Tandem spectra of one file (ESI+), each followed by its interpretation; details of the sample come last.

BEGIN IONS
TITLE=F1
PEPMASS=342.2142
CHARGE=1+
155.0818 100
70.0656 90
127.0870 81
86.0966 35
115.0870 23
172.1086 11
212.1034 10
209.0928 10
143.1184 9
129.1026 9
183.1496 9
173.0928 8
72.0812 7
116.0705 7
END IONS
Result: C15H28N5O4+; most likely C15H27N5O4 as [M+H]+. No structure assigned. RT = 0.6 min

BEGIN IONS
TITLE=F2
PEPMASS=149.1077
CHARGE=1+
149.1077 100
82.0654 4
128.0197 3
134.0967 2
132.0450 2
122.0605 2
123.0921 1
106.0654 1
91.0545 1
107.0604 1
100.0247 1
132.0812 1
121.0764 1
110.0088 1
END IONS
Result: Composition C9H13N2+; not identified further. RT = 0.7 min

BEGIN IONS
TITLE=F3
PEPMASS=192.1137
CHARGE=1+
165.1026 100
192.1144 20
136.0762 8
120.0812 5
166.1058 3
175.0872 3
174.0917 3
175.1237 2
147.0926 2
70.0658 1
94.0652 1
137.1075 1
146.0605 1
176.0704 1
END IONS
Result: Composition C10H14N3O+; not identified further. RT = 0.8 min

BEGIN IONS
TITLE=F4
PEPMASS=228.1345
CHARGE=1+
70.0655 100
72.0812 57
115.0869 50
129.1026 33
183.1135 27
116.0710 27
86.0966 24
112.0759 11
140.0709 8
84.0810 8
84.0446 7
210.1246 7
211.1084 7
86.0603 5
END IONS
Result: Composition C10H18N3O3+; not identified further. RT = 0.8 min

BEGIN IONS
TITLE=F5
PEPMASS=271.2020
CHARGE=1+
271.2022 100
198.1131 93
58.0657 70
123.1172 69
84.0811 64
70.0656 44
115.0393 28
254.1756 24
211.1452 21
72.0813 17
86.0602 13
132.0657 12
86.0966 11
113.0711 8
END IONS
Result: C14H27N2O3+; most likely C14H26N2O3 as [M+H]+. No structure assigned. RT = 0.8 min.
Structure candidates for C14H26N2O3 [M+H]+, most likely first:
- 0.19 COC(=O)CCC(=O)NC1CC(C)(C)NC(C)(C)C1
- 0.13 CC1(C)CC(NC(=O)CCCC(=O)O)CC(C)(C)N1
- 0.68 none of these

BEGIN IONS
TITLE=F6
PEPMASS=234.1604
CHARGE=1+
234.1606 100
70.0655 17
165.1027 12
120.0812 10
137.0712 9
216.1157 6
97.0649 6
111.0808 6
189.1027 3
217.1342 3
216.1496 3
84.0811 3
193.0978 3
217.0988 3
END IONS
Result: C13H20N3O+; most likely C13H19N3O as [M+H]+. No structure assigned. RT = 0.8 min

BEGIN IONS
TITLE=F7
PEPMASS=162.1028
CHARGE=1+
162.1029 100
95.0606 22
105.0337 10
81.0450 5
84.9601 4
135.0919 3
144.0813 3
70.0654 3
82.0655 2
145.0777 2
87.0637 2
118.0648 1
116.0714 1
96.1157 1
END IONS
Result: Composition C9H12N3+; not identified further. RT = 0.8 min

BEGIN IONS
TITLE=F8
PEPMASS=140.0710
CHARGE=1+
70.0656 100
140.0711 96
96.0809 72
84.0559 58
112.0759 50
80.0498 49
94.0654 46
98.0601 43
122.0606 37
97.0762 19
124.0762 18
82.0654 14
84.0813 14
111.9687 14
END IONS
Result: Composition C7H10NO2+; not identified further. RT = 0.9 min

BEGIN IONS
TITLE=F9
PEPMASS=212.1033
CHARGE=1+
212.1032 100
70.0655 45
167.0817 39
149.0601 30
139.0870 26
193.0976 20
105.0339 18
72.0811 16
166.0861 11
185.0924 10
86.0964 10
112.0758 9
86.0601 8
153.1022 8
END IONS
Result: C9H14N3O3+; most likely C9H13N3O3 as [M+H]+. No structure assigned. RT = 0.9 min

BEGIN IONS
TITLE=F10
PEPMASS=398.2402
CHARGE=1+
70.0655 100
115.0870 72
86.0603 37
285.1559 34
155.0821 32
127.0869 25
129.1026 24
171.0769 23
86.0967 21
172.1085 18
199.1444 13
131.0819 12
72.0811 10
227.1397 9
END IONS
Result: C18H32N5O5+; most likely C18H31N5O5 as [M+H]+. No structure assigned. RT = 0.9 min

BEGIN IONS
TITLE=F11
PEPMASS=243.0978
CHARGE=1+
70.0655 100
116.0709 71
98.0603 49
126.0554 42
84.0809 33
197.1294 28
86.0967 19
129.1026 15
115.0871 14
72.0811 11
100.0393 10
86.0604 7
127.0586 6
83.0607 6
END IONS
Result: C10H15N2O5+; most likely C10H14N2O5 as [M+H]+. No structure assigned. Class: Carboxylic acids and derivatives. RT = 0.9 min

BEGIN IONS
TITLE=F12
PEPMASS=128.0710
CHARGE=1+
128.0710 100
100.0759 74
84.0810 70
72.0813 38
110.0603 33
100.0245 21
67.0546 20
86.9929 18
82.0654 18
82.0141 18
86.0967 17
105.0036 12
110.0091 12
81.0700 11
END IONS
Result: Composition C6H10NO2+; not identified further. RT = 1.0 min

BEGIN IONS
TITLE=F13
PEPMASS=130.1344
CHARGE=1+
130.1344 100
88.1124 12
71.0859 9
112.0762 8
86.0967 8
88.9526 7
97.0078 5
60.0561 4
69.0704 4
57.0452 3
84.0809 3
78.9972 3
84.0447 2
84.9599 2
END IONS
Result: C6H16N3+; most likely C6H15N3 as [M+H]+. No structure assigned. RT = 1.2 min

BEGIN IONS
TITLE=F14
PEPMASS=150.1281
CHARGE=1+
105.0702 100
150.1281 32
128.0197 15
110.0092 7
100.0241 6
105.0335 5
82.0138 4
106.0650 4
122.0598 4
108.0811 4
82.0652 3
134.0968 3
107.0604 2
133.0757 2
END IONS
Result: Composition C10H16N+; not identified further. RT = 1.2 min

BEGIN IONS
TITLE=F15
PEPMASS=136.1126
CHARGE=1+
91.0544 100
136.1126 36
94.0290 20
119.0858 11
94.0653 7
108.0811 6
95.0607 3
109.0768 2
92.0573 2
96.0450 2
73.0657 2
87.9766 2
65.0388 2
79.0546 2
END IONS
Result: Composition C9H14N+; not identified further. Class: Benzene and substituted derivatives. RT = 1.6 min

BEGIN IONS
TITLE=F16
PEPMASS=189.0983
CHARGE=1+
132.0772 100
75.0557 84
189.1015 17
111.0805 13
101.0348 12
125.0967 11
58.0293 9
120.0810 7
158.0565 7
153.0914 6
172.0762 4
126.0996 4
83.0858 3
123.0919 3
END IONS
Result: C6H13N4O3+; most likely C6H12N4O3 as [M+H]+. No structure assigned. RT = 1.6 min.
Structure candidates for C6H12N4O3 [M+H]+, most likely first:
- 0.08 CNC(=O)N=C(NC(=O)NC)OC (in silico)
- 0.03 1,3-dimethyl-1-(methylcarbamoylcarbamoyl)urea, CNC(=O)NC(=O)N(C)C(=O)NC
- 0.03 CNC(=O)N(C(=O)NC)C(=O)NC (in silico)
- 0.86 none of these

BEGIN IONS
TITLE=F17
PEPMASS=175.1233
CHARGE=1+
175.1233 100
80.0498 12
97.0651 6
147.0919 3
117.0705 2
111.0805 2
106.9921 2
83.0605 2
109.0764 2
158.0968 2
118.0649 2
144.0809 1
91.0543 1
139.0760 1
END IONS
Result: Composition C11H15N2+; not identified further. RT = 1.7 min

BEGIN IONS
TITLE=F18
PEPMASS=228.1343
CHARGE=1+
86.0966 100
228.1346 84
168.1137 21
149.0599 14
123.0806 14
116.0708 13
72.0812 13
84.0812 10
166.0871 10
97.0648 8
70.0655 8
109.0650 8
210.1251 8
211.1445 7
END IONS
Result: Ion formula probably C10H18N3O3+. Another ion of the same compound would help confirm this. RT = 1.7 min

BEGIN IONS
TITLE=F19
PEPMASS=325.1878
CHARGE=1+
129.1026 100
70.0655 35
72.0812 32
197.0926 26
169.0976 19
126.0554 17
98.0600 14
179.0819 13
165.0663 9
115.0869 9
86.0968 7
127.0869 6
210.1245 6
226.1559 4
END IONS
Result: C15H25N4O4+; most likely C15H24N4O4 as [M+H]+. No structure assigned. RT = 1.8 min.
Structure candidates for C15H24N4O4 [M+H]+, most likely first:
- 0.16 CC(NC(=O)C1CCCN1C=O)C(=O)NCC(=O)N1CCCC1 (in silico)
- 0.84 none of these

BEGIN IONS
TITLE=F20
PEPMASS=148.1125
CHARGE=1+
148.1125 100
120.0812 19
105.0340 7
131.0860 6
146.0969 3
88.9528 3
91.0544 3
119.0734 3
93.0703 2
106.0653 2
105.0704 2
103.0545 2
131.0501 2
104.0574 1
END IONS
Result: Composition C10H14N+; not identified further. RT = 2.0 min

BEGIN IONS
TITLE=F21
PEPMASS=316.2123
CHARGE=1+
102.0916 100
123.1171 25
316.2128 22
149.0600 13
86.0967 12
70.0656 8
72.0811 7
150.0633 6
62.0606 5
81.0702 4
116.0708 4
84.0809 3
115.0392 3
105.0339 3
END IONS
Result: C16H30NO5+; most likely C16H29NO5 as [M+H]+. No structure assigned. Class: Fatty Acyls. RT = 2.1 min.
Structure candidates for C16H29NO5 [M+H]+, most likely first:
- 0.10 COC(=O)CCC(=O)OCCN1C(C)(C)CC(O)CC1(C)C
- 0.04 CC1(C)CC(OC(=O)CCCC(=O)O)CC(C)(C)N1CCO (in silico)
- 0.04 COC(=O)CCC(=O)OC1CC(C)(C)N(CCO)C(C)(C)C1 (in silico)
- 0.82 none of these

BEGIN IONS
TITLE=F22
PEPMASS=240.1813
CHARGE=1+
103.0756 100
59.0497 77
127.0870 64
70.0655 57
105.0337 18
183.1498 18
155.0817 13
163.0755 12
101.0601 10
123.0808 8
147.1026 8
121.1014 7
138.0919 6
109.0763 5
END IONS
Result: Composition C10H26NO5+; not identified further. RT = 2.4 min

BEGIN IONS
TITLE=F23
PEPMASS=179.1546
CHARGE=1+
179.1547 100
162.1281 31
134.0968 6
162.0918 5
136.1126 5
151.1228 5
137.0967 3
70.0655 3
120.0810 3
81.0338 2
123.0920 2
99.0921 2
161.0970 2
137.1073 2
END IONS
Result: C11H19N2+; most likely C11H18N2 as [M+H]+. No structure assigned. RT = 2.6 min

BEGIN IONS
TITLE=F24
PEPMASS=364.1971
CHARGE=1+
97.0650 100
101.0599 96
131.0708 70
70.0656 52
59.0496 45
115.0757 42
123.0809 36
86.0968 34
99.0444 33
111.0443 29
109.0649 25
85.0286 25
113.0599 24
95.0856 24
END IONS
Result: Composition C16H30NO8+; not identified further. Another ion of the same compound would help confirm this. RT = 2.9 min

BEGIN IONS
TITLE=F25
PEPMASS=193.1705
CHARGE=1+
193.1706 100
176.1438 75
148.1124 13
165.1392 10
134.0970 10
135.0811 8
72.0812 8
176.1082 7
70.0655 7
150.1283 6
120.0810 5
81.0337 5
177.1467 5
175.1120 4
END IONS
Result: C12H21N2+; most likely C12H20N2 as [M+H]+. No structure assigned. RT = 3.0 min

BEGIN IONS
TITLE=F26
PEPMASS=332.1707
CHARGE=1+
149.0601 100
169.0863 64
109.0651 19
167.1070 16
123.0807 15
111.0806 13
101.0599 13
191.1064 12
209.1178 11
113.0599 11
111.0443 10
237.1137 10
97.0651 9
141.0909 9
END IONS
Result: C15H26NO7+; most likely C15H22O7 as [M+NH4]+. No structure assigned. RT = 3.1 min

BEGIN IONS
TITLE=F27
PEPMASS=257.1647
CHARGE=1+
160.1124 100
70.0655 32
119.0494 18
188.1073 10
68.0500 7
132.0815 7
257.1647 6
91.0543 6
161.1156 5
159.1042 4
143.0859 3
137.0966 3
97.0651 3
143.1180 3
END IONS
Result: Composition C16H21N2O+; not identified further. RT = 3.1 min

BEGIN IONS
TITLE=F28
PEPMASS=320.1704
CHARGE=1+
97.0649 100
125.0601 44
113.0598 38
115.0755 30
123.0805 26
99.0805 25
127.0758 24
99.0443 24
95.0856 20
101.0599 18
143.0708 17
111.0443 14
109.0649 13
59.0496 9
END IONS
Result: C14H26NO7+; most likely C14H22O7 as [M+NH4]+. No structure assigned. RT = 3.3 min

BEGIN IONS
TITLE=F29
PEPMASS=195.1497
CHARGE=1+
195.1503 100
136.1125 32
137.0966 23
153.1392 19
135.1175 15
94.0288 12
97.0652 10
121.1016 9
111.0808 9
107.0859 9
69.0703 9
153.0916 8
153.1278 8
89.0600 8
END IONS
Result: Ion formula probably C11H19N2O+. RT = 3.3 min

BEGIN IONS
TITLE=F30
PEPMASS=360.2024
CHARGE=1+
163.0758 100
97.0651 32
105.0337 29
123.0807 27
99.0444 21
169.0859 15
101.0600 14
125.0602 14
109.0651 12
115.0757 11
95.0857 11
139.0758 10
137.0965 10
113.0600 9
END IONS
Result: Ion formula probably C17H30NO7+. Another ion of the same compound would help confirm this. RT = 3.4 min

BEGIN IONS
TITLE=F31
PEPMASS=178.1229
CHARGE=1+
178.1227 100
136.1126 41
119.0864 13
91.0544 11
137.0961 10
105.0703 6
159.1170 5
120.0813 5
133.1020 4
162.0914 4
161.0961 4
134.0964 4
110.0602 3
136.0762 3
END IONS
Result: C11H16NO+; most likely C11H15NO as [M+H]+. No structure assigned. RT = 3.4 min

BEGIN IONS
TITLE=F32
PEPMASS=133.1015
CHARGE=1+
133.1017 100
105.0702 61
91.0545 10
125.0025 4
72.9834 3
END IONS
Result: Composition C10H13+; not identified further. RT = 3.5 min

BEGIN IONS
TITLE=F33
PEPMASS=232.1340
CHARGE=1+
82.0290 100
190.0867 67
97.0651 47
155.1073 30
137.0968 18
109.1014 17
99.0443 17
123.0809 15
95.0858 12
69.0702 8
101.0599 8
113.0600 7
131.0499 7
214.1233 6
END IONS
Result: Composition C14H18NO2+; not identified further. RT = 3.5 min

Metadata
Sample origin: Homo sapiens
MS platform: Q Exactive
Method: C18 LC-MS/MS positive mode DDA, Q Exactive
Material: tooth crown (enamel and dentin)
Treatment: hydrogen peroxide bleaching
Data set: phase 3 300 human teeth samples
Tags: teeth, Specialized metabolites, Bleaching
